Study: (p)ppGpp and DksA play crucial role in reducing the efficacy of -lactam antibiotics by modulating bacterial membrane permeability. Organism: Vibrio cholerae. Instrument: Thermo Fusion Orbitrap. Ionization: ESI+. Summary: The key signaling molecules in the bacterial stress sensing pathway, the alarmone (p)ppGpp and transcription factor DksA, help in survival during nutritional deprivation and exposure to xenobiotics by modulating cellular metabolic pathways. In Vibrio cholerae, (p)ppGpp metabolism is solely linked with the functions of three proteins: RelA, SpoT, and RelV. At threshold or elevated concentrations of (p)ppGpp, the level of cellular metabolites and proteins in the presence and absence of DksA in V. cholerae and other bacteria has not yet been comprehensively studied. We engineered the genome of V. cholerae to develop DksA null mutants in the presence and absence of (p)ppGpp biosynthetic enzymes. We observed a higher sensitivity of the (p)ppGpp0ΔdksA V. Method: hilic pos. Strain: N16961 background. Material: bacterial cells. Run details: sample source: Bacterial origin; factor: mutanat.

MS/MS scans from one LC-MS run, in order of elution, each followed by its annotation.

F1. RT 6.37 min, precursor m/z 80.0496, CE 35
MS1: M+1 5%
53.0390:92 = C4H5+ (HCN lost)
54.9830:17
69.9677:19
80.0499:999 = precursor
Assignment: The ion is C5H6N+.

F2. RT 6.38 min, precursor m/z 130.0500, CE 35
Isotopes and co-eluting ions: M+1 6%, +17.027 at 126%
52.0179:92 = C3H2N+ (C2H6O3 lost)
70.0656:999
84.0447:403 = C4H6NO+ (CH2O2 lost)
84.0810:136
105.9925:104
Assignment: The ion is C5H8NO3+.

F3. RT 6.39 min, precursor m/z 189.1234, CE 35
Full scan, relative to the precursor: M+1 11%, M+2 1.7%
55.0544:58 = C4H7+
72.0812:999 = C4H10N+
73.0288:76 = C3H5O2+
84.0448:39 = C4H6NO+
84.0813:362
100.0400:181 = C4H6NO2+ (C4H11NO lost)
101.0237:74 = C4H5O3+ (C4H12N2 lost)
107.9601:35
112.0398:48 = C5H6NO2+ (C3H11NO lost)
129.1027:109
130.0868:52
141.0498:35
154.0868:269 = C8H12NO2+ (H2O + NH3 lost)
171.1136:59
172.0976:470 = C8H14NO3+ (NH3 lost)
189.1243:238 = precursor
Assignment: [M+H]+ of C8H16N2O3; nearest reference C(CC(=O)O)C(=O)NCCCCN, or a close isomer.

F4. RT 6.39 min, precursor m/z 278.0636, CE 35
57.0703:358 = C4H9+
59.0495:999 = C3H7O+
69.0338:44 = C4H5O+
71.0860:378 = C5H11+
73.0288:23
74.9053:25
75.0416:22
81.0338:32
85.0289:284 = C4H5O2+
85.1017:281 = C6H13+
91.0388:30
97.0287:101 = C5H5O2+
98.9847:770 = H4O4P+
103.0759:774 = C5H11O2+
109.0288:64 = C6H5O2+
116.0111:105
116.9281:22
121.0865:152 = C5H13O3+
121.0906:24
127.0396:211 = C6H7O3+
145.0499:67 = C6H9O4+
150.8349:23
152.8506:23
164.9084:25
216.8344:26
225.0168:47 = C6H10O7P+ (2 H2O + NH3 lost)
263.2448:29
Assignment: Likely formula C6H13O9P ([M+NH4]+, ion C6H17NO9P+).
Structure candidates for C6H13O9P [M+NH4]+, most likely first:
- Glucose 6-phosphate, O=P(O)(O)OCC1OC(O)C(O)C(O)C1O: 0.45
- not listed: 0.55

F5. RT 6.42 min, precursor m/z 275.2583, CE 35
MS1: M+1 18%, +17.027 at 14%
57.0703:385 = C4H9+
59.0495:999 = C3H7O+
69.0702:46 = C5H9+
71.0860:670 = C5H11+
83.0859:47 = C6H11+
85.1017:542 = C6H13+
100.0762:27
117.0915:72 = C6H13O2+
135.1023:27
159.0850:22
Assignment: Likely formula C16H34O3 ([M+H]+, ion C16H35O3+).
Structure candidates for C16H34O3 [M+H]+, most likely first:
- 1-(1-decoxypropan-2-yloxy)propan-2-ol, CCCCCCCCCCOCC(C)OCC(C)O: 0.11
- CC(C)CCCC(C)CCOCC(C)OCC(C)O (in silico): 0.08
- not listed: 0.81
